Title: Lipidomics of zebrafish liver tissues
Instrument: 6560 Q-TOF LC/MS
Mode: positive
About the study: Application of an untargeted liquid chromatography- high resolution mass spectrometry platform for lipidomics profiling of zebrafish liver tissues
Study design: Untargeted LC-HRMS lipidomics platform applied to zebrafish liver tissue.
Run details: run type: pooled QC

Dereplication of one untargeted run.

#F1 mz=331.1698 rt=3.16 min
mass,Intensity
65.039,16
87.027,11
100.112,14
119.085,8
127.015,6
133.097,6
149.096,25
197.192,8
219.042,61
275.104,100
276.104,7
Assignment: Ion C16H28O5P+, likely [M+H]+ of C16H27O5P; structure open. Estimated probability 0.95.
Chance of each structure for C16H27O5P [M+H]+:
  (3,5-ditert-butyl-4-hydroxyphenyl) dimethyl phosphate, COP(=O)(OC)Oc1cc(C(C)(C)C)c(O)c(C(C)(C)C)c1: 0.48
  something else: 0.52
Annotated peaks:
  m/z 275.104 C12H20O5P+ (loss of C4H8)
  m/z 219.042 C8H12O5P+
  m/z 149.096 C10H13O+
  m/z 127.015 C2H8O4P+
  m/z 119.085 C9H11+
  m/z 65.039 C5H5+

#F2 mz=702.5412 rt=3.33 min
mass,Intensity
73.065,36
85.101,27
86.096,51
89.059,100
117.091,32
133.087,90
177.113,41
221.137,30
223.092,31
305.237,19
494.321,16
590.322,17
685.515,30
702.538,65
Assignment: Ion formula C35H76NO12+; adduct and structure open. Likely class: Organooxygen compounds. Estimated probability 0.98.
Annotated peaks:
  m/z 702.538 C35H76NO12+ precursor
  m/z 221.137 C10H21O5+
  m/z 177.113 C8H17O4+
  m/z 117.091 C6H13O2+
  m/z 89.059 C4H9O2+
  m/z 85.101 C6H13+
  m/z 73.065 C4H9O+

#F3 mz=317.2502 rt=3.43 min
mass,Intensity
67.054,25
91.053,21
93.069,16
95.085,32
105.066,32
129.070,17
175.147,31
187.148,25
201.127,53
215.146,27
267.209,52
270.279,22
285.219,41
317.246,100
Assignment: Ion formula C21H33O2+; adduct and structure open. Estimated probability 0.98.
Annotated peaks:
  m/z 317.246 C21H33O2+ precursor
  m/z 267.209 C20H27+ (loss of CH6O2)
  m/z 201.127 C14H17O+
  m/z 187.148 C14H19+
  m/z 175.147 C13H19+
  m/z 129.070 C10H9+
  m/z 95.085 C7H11+
  m/z 93.069 C7H9+
  m/z 91.053 C7H7+
  m/z 67.054 C5H7+
